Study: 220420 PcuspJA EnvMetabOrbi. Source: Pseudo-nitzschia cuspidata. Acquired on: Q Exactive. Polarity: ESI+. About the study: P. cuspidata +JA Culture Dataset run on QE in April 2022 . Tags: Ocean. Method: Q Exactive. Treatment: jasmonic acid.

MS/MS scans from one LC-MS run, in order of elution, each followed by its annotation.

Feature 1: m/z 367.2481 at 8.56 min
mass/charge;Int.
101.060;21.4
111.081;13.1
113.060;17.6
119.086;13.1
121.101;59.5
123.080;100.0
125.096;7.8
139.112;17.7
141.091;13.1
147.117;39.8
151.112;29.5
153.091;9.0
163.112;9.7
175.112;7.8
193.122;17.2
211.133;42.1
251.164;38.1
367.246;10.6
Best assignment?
Composition C21H35O5+; not identified further.
Peaks: 101.060: C5H9O2+; 111.081: C7H11O+; 113.060: C6H9O2+; 119.086: C9H11+; 125.096: C8H13O+; 139.112: C9H15O+; 141.091: C8H13O2+; 147.117: C11H15+; 151.112: C10H15O+; 153.091: C9H13O2+; 163.112: C11H15O+; 175.112: C12H15O+ (C9H20O4 lost); 193.122: C12H17O2+ (C9H18O3 lost); 211.133: C12H19O3+ (C9H16O2 lost); 251.164: C15H23O3+ (C6H12O2 lost); 367.246: C21H35O5+ (precursor)

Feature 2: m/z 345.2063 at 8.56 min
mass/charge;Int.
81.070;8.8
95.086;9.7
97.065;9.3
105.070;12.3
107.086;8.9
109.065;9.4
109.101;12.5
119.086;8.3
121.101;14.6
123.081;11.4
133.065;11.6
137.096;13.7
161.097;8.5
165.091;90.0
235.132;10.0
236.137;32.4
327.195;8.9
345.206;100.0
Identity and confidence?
Composition C21H29O4+; not identified further.
Peaks: 81.070: C6H9+; 95.086: C7H11+; 97.065: C6H9O+; 105.070: C8H9+; 107.086: C8H11+; 109.065: C7H9O+; 109.101: C8H13+; 119.086: C9H11+; 133.065: C9H9O+; 161.097: C11H13O+ (C10H16O3 lost); 165.091: C10H13O2+ (C11H16O2 lost); 327.195: C21H27O3+ (H2O lost); 345.206: C21H29O4+ (precursor)

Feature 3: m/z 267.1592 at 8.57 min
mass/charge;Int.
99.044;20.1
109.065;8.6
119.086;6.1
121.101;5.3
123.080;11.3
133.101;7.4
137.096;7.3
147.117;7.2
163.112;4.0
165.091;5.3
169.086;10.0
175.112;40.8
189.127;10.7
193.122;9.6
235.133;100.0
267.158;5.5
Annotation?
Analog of Methyl jasmonate (CCC=CCC1C(=O)CCC1CC(=O)OC); mass difference +42.0106, +C2H2O. Likely C15H22O4, observed as [M+H]+. The scaffold is a hypothesis.
Peaks: 99.044: C5H7O2+ (C10H16O2 lost); 109.065: C7H9O+ (C8H14O3 lost); 119.086: C9H11+ (C6H12O4 lost); 147.117: C11H15+ (C4H8O4 lost); 163.112: C11H15O+ (C4H8O3 lost); 165.091: C10H13O2+ (C5H10O2 lost); 169.086: C9H13O3+ (C6H10O lost); 175.112: C12H15O+ (C3H8O3 lost); 189.127: C13H17O+ (C2H6O3 lost); 193.122: C12H17O2+ (C3H6O2 lost); 235.133: C14H19O3+ (CH4O lost); 267.158: C15H23O4+ (precursor)

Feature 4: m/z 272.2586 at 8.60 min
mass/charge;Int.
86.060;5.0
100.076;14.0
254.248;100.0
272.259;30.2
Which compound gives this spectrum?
C16H34NO2+; most likely C16H33NO2 as [M+H]+. No structure assigned.
Peaks: 86.060: C4H8NO+ (C12H26O lost); 100.076: C5H10NO+ (C11H24O lost); 254.248: C16H32NO+ (H2O lost); 272.259: C16H34NO2+ (precursor)
Candidates for C16H33NO2 [M+H]+, with the chance of each: CCCCCCCCCCCCN1CCOC(O)C1 (in silico) (0.11); something else (0.89)

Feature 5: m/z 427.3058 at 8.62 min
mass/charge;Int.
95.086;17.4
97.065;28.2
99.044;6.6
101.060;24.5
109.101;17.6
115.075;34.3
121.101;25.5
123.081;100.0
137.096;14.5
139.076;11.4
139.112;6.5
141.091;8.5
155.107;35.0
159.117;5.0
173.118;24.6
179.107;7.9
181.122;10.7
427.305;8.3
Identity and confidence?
Best ion formula, uncertain: C24H43O6+.
Peaks: 95.086: C7H11+; 97.065: C6H9O+; 99.044: C5H7O2+; 101.060: C5H9O2+; 109.101: C8H13+; 115.075: C6H11O2+; 139.076: C8H11O2+; 139.112: C9H15O+; 141.091: C8H13O2+; 155.107: C9H15O2+; 159.117: C12H15+; 173.118: C9H17O3+; 179.107: C11H15O2+; 181.122: C11H17O2+; 427.305: C24H43O6+ (precursor)

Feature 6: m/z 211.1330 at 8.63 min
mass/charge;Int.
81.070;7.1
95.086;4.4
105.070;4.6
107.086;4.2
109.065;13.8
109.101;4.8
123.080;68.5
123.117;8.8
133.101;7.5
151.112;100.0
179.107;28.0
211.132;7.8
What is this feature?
Composition C12H19O3+; not identified further.
Peaks: 81.070: C6H9+ (C6H10O3 lost); 95.086: C7H11+ (C5H8O3 lost); 105.070: C8H9+ (C4H10O3 lost); 107.086: C8H11+ (C4H8O3 lost); 109.065: C7H9O+ (C5H10O2 lost); 109.101: C8H13+ (C4H6O3 lost); 123.117: C9H15+ (C3H4O3 lost); 151.112: C10H15O+ (C2H4O2 lost); 179.107: C11H15O2+ (CH4O lost); 211.132: C12H19O3+ (precursor)

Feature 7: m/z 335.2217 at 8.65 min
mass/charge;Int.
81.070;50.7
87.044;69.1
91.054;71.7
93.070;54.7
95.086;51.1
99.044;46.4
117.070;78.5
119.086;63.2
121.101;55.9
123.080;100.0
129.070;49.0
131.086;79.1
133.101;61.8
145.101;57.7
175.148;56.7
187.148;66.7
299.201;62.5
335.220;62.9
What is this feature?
Unknown.

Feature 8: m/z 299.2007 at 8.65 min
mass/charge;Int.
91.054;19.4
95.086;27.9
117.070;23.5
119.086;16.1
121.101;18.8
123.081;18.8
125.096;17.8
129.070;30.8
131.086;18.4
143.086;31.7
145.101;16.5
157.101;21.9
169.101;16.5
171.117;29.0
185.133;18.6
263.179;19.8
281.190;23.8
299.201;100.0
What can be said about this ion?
Composition C20H27O2+; not identified further.
Peaks: 91.054: C7H7+; 95.086: C7H11+; 117.070: C9H9+ (C11H18O2 lost); 119.086: C9H11+ (C11H16O2 lost); 125.096: C8H13O+ (C12H14O lost); 129.070: C10H9+ (C10H18O2 lost); 131.086: C10H11+ (C10H16O2 lost); 143.086: C11H11+ (C9H16O2 lost); 145.101: C11H13+ (C9H14O2 lost); 157.101: C12H13+ (C8H14O2 lost); 169.101: C13H13+ (C7H14O2 lost); 171.117: C13H15+ (C7H12O2 lost); 185.133: C14H17+ (C6H10O2 lost); 263.179: C20H23+ (2 H2O lost); 281.190: C20H25O+ (H2O lost); 299.201: C20H27O2+ (precursor)

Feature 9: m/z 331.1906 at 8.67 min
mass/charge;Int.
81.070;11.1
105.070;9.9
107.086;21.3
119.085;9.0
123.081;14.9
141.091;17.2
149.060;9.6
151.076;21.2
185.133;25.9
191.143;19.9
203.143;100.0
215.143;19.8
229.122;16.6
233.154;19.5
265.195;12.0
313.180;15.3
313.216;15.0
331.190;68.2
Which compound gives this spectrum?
Composition C20H27O4+; not identified further.
Peaks: 81.070: C6H9+; 105.070: C8H9+; 107.086: C8H11+; 119.085: C9H11+; 141.091: C8H13O2+ (C12H14O2 lost); 149.060: C9H9O2+ (C11H18O2 lost); 151.076: C9H11O2+ (C11H16O2 lost); 185.133: C14H17+ (C6H10O4 lost); 191.143: C13H19O+ (C7H8O3 lost); 203.143: C14H19O+ (C6H8O3 lost); 215.143: C15H19O+ (C5H8O3 lost); 229.122: C15H17O2+ (C5H10O2 lost); 233.154: C15H21O2+ (C5H6O2 lost); 313.180: C20H25O3+ (H2O lost); 331.190: C20H27O4+ (precursor)

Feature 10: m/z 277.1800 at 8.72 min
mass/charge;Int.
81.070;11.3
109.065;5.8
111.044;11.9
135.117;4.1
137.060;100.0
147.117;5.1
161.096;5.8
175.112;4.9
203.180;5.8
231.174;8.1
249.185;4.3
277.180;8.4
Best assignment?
Composition C17H25O3+; not identified further.
Peaks: 81.070: C6H9+ (C11H16O3 lost); 109.065: C7H9O+ (C10H16O2 lost); 111.044: C6H7O2+ (C11H18O lost); 135.117: C10H15+ (C7H10O3 lost); 137.060: C8H9O2+ (C9H16O lost); 147.117: C11H15+ (C6H10O3 lost); 161.096: C11H13O+ (C6H12O2 lost); 175.112: C12H15O+ (C5H10O2 lost); 203.180: C15H23+ (C2H2O3 lost); 231.174: C16H23O+ (CH2O2 lost); 249.185: C16H25O2+ (CO lost); 277.180: C17H25O3+ (precursor)

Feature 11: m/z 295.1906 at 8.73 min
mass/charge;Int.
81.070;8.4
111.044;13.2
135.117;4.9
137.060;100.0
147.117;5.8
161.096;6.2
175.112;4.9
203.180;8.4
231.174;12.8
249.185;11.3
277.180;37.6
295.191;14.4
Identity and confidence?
Composition C17H27O4+; not identified further.
Peaks: 81.070: C6H9+; 111.044: C6H7O2+ (C11H20O2 lost); 135.117: C10H15+ (C7H12O4 lost); 137.060: C8H9O2+ (C9H18O2 lost); 147.117: C11H15+ (C6H12O4 lost); 161.096: C11H13O+ (C6H14O3 lost); 175.112: C12H15O+ (C5H12O3 lost); 203.180: C15H23+ (C2H4O4 lost); 231.174: C16H23O+ (CH2O2 + H2O lost); 249.185: C16H25O2+ (CH2O2 lost); 277.180: C17H25O3+ (H2O lost); 295.191: C17H27O4+ (precursor)

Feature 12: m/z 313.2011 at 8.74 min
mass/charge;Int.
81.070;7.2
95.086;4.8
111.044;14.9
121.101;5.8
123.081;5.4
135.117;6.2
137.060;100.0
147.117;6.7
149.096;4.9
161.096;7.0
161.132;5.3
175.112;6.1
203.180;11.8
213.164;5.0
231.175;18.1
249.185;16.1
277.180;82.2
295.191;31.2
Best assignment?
Composition C17H29O5+; not identified further.
Peaks: 81.070: C6H9+; 95.086: C7H11+; 111.044: C6H7O2+; 135.117: C10H15+ (C7H14O5 lost); 137.060: C8H9O2+ (C9H20O3 lost); 147.117: C11H15+ (C6H14O5 lost); 149.096: C10H13O+ (C7H16O4 lost); 161.096: C11H13O+ (C6H16O4 lost); 161.132: C12H17+ (C5H12O5 lost); 203.180: C15H23+ (C2H6O5 lost); 213.164: C16H21+ (CH8O5 lost); 231.175: C16H23O+ (CH6O4 lost); 249.185: C16H25O2+ (CH2O2 + H2O lost); 277.180: C17H25O3+ (2 H2O lost); 295.191: C17H27O4+ (H2O lost)

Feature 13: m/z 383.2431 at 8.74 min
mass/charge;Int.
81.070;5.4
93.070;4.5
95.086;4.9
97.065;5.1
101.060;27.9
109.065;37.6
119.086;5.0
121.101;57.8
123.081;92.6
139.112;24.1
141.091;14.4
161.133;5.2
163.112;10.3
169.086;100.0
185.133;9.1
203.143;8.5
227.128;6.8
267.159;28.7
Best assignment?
Composition C21H35O6+; not identified further.
Peaks: 81.070: C6H9+; 93.070: C7H9+; 95.086: C7H11+; 97.065: C6H9O+; 101.060: C5H9O2+; 109.065: C7H9O+; 119.086: C9H11+; 139.112: C9H15O+; 141.091: C8H13O2+; 161.133: C12H17+; 163.112: C11H15O+; 169.086: C9H13O3+; 185.133: C14H17+ (C7H18O6 lost); 203.143: C14H19O+ (C7H16O5 lost); 227.128: C12H19O4+ (C9H16O2 lost); 267.159: C15H23O4+ (C6H12O2 lost)

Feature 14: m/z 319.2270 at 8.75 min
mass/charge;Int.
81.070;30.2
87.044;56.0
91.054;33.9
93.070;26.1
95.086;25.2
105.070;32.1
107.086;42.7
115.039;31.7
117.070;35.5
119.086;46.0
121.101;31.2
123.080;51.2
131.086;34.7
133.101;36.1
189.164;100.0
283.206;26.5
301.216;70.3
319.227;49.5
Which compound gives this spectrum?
Composition C20H31O3+; not identified further.
Peaks: 81.070: C6H9+; 87.044: C4H7O2+; 91.054: C7H7+; 93.070: C7H9+; 95.086: C7H11+; 105.070: C8H9+; 107.086: C8H11+; 115.039: C5H7O3+; 117.070: C9H9+; 119.086: C9H11+; 131.086: C10H11+ (C10H20O3 lost); 189.164: C14H21+ (C6H10O3 lost); 283.206: C20H27O+ (2 H2O lost); 301.216: C20H29O2+ (H2O lost); 319.227: C20H31O3+ (precursor)

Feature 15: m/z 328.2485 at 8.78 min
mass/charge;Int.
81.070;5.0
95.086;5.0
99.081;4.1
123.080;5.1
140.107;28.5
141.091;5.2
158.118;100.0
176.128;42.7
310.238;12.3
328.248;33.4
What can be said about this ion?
C18H33NO4, [M+H]+: CC(C)CC1NC(=O)CCCCCCCC(C)OC(=O)CC1O or an isomer (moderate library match).
Peaks: 140.107: C8H14NO+ (C10H20O3 lost); 158.118: C8H16NO2+ (C10H18O2 lost); 176.128: C8H18NO3+ (C10H16O lost); 310.238: C18H32NO3+ (H2O lost); 328.248: C18H34NO4+ (precursor)

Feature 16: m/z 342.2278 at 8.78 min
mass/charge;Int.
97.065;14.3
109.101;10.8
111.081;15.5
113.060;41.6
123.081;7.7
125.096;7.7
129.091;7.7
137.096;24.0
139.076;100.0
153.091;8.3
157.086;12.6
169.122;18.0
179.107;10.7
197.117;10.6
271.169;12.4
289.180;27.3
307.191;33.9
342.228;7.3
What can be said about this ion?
Composition C18H32NO5+; not identified further.
Peaks: 97.065: C6H9O+; 109.101: C8H13+; 111.081: C7H11O+; 113.060: C6H9O2+; 125.096: C8H13O+; 129.091: C7H13O2+; 139.076: C8H11O2+; 153.091: C9H13O2+ (C9H19NO3 lost); 157.086: C8H13O3+ (C10H19NO2 lost); 169.122: C10H17O2+ (C8H15NO3 lost); 179.107: C11H15O2+ (C7H17NO3 lost); 197.117: C11H17O3+ (C7H15NO2 lost); 271.169: C18H23O2+ (H9NO3 lost); 289.180: C18H25O3+ (2 H2O + NH3 lost); 307.191: C18H27O4+ (H2O + NH3 lost); 342.228: C18H32NO5+ (precursor)

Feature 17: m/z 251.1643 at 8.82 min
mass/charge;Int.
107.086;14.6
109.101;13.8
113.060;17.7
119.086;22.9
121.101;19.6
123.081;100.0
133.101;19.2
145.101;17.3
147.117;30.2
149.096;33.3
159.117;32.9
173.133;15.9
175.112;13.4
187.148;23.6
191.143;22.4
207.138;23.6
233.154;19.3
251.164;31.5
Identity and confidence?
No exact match. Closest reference: 1,2-Dihydro-alpha-santonin, CC1=C2C3OC(=O)C(C)C3CCC2(C)CCC1=O ([M+H]+ 249.1485), shifted by +2.0157 (+H2). So [M+H]+ of C15H22O3. The link is tentative.
Peaks: 107.086: C8H11+ (C7H12O3 lost); 109.101: C8H13+ (C7H10O3 lost); 119.086: C9H11+ (C6H12O3 lost); 145.101: C11H13+ (C4H10O3 lost); 147.117: C11H15+ (C4H8O3 lost); 149.096: C10H13O+ (C5H10O2 lost); 159.117: C12H15+ (C3H8O3 lost); 175.112: C12H15O+ (C3H8O2 lost); 187.148: C14H19+ (CH2O2 + H2O lost); 191.143: C13H19O+ (C2H4O2 lost); 207.138: C13H19O2+ (C2H4O lost); 233.154: C15H21O2+ (H2O lost); 251.164: C15H23O3+ (precursor)

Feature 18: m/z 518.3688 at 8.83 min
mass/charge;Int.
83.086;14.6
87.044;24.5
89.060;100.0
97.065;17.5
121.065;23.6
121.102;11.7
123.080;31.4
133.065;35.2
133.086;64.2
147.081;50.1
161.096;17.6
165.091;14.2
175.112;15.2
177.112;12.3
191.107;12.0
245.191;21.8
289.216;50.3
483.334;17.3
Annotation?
C27H52NO8+; most likely C27H48O8 as [M+NH4]+. No structure assigned.
Peaks: 83.086: C6H11+; 87.044: C4H7O2+; 97.065: C6H9O+; 121.065: C8H9O+; 133.065: C9H9O+; 147.081: C10H11O+; 161.096: C11H13O+; 165.091: C10H13O2+; 175.112: C12H15O+; 191.107: C12H15O2+; 245.191: C17H25O+

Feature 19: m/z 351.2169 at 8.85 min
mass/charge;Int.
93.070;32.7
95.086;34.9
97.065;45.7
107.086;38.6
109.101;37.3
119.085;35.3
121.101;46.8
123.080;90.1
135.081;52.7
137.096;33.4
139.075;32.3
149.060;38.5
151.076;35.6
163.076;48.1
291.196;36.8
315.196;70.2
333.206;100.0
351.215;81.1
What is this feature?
Unassigned.

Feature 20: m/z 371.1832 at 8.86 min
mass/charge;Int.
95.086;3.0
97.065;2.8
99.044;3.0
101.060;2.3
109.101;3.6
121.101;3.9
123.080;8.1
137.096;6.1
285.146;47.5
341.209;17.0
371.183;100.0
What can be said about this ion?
C20H28NaO5+; most likely C20H28O5 as [M+Na]+. No structure assigned.
Peaks: 95.086: C7H11+; 97.065: C6H9O+; 99.044: C5H7O2+; 101.060: C5H9O2+; 109.101: C8H13+; 285.146: C16H22NaO3+ (C4H6O2 lost); 371.183: C20H28NaO5+ (precursor)

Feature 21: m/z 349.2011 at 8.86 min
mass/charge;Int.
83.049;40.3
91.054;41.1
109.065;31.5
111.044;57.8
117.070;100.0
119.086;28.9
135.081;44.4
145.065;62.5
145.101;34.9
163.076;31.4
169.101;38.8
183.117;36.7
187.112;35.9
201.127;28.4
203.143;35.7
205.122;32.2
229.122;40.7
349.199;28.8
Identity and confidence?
Composition C20H29O5+; not identified further.
Peaks: 83.049: C5H7O+; 91.054: C7H7+; 109.065: C7H9O+; 111.044: C6H7O2+; 117.070: C9H9+; 119.086: C9H11+; 135.081: C9H11O+; 145.065: C10H9O+; 145.101: C11H13+; 163.076: C10H11O2+ (C10H18O3 lost); 169.101: C13H13+ (C7H16O5 lost); 183.117: C14H15+ (C6H14O5 lost); 187.112: C13H15O+ (C7H14O4 lost); 201.127: C14H17O+ (C6H12O4 lost); 203.143: C14H19O+ (C6H10O4 lost); 205.122: C13H17O2+ (C7H12O3 lost); 229.122: C15H17O2+ (C5H12O3 lost); 349.199: C20H29O5+ (precursor)

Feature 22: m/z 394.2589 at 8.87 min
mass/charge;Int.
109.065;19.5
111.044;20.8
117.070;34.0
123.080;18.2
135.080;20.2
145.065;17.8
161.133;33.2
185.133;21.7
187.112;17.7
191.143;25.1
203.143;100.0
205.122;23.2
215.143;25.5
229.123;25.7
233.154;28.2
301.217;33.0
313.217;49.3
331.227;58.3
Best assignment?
Composition C22H36NO5+; not identified further.
Peaks: 109.065: C7H9O+; 111.044: C6H7O2+; 117.070: C9H9+; 135.080: C9H11O+; 145.065: C10H9O+; 161.133: C12H17+; 185.133: C14H17+; 187.112: C13H15O+; 191.143: C13H19O+; 203.143: C14H19O+ (C8H17NO4 lost); 205.122: C13H17O2+ (C9H19NO3 lost); 215.143: C15H19O+ (C7H17NO4 lost); 233.154: C15H21O2+ (C7H15NO3 lost); 301.217: C20H29O2+ (C2H7NO3 lost); 313.217: C21H29O2+ (CH7NO3 lost); 331.227: C21H31O3+ (CH5NO2 lost)

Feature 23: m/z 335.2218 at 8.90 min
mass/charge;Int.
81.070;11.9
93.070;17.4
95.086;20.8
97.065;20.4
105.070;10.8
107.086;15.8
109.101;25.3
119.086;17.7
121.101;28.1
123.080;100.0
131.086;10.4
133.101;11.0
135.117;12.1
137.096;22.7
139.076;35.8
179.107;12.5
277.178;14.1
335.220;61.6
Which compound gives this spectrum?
Unknown.

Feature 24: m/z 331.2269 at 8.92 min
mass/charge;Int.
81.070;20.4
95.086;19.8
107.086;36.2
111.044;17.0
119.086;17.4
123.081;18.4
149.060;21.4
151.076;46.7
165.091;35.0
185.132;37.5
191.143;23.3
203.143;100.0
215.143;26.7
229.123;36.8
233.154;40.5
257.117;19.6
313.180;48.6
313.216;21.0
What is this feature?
Composition C21H31O3+; not identified further.
Peaks: 81.070: C6H9+; 95.086: C7H11+; 107.086: C8H11+; 111.044: C6H7O2+; 119.086: C9H11+; 149.060: C9H9O2+ (C12H22O lost); 151.076: C9H11O2+ (C12H20O lost); 165.091: C10H13O2+ (C11H18O lost); 185.132: C14H17+ (C7H14O3 lost); 191.143: C13H19O+ (C8H12O2 lost); 203.143: C14H19O+ (C7H12O2 lost); 215.143: C15H19O+ (C6H12O2 lost); 229.123: C15H17O2+ (C6H14O lost); 233.154: C15H21O2+ (C6H10O lost); 313.216: C21H29O2+ (H2O lost)

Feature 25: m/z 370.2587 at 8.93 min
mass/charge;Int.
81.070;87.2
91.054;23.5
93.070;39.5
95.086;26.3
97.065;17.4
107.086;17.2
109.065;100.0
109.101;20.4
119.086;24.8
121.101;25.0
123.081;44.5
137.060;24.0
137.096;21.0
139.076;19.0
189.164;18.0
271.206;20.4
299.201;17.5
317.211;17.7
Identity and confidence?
C20H36NO5+; most likely C20H32O5 as [M+NH4]+. No structure assigned.
Peaks: 81.070: C6H9+; 91.054: C7H7+; 93.070: C7H9+; 95.086: C7H11+; 97.065: C6H9O+; 107.086: C8H11+; 109.065: C7H9O+; 109.101: C8H13+; 119.086: C9H11+; 137.060: C8H9O2+; 139.076: C8H11O2+; 189.164: C14H21+ (C6H15NO5 lost); 271.206: C19H27O+ (CH9NO4 lost); 299.201: C20H27O2+ (H9NO3 lost); 317.211: C20H29O3+ (2 H2O + NH3 lost)

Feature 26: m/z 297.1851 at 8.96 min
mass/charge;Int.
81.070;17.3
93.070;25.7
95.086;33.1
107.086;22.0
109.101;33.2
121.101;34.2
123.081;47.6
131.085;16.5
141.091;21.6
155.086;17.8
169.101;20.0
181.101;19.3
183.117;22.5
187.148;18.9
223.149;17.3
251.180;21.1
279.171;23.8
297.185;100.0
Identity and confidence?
Composition C20H25O2+; not identified further.
Peaks: 81.070: C6H9+; 93.070: C7H9+; 95.086: C7H11+; 107.086: C8H11+ (C12H14O2 lost); 109.101: C8H13+ (C12H12O2 lost); 131.085: C10H11+ (C10H14O2 lost); 141.091: C8H13O2+ (C12H12 lost); 155.086: C12H11+ (C8H14O2 lost); 169.101: C13H13+ (C7H12O2 lost); 181.101: C14H13+ (C6H12O2 lost); 183.117: C14H15+ (C6H10O2 lost); 187.148: C14H19+ (C6H6O2 lost); 223.149: C17H19+ (C3H6O2 lost); 251.180: C19H23+ (CH2O2 lost); 297.185: C20H25O2+ (precursor)

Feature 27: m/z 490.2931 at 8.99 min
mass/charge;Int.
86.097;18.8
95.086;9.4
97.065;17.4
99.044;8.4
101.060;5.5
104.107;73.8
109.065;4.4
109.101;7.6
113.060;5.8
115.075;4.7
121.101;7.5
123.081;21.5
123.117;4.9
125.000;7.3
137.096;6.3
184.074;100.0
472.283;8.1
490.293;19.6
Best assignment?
Lipid: LPC 16:3 (C24H44NO7P, [M+H]+).
Peaks: 86.097: C5H12N+; 95.086: C7H11+; 97.065: C6H9O+; 99.044: C5H7O2+; 101.060: C5H9O2+; 104.107: C5H14NO+; 109.065: C7H9O+; 109.101: C8H13+; 113.060: C6H9O2+; 115.075: C6H11O2+; 123.117: C9H15+; 125.000: C2H6O4P+; 184.074: C5H15NO4P+; 472.283: C24H43NO6P+ (H2O lost); 490.293: C24H45NO7P+ (precursor)

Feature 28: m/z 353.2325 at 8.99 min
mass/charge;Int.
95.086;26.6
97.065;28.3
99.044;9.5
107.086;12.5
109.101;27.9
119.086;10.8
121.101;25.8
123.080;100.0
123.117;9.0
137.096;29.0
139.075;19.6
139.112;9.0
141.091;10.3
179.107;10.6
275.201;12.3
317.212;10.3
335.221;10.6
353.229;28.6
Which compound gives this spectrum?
C20H33O5+; most likely C20H32O5 as [M+H]+. No structure assigned.
Peaks: 95.086: C7H11+; 97.065: C6H9O+; 99.044: C5H7O2+; 107.086: C8H11+; 109.101: C8H13+; 119.086: C9H11+; 123.117: C9H15+; 139.075: C8H11O2+; 139.112: C9H15O+; 141.091: C8H13O2+; 179.107: C11H15O2+ (C9H18O3 lost); 275.201: C18H27O2+ (C2H6O3 lost); 317.212: C20H29O3+ (2 H2O lost); 335.221: C20H31O4+ (H2O lost); 353.229: C20H33O5+ (precursor)

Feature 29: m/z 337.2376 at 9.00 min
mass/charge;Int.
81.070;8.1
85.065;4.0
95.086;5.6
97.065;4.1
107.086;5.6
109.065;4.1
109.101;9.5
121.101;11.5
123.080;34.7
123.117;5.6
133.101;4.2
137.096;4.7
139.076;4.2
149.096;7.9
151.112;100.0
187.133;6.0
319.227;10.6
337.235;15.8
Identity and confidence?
Composition C20H33O4+; not identified further.
Peaks: 81.070: C6H9+; 85.065: C5H9O+; 95.086: C7H11+; 97.065: C6H9O+; 107.086: C8H11+; 109.065: C7H9O+; 109.101: C8H13+; 123.117: C9H15+; 139.076: C8H11O2+ (C12H22O2 lost); 149.096: C10H13O+ (C10H20O3 lost); 151.112: C10H15O+ (C10H18O3 lost); 187.133: C10H19O3+ (C10H14O lost); 319.227: C20H31O3+ (H2O lost); 337.235: C20H33O4+ (precursor)
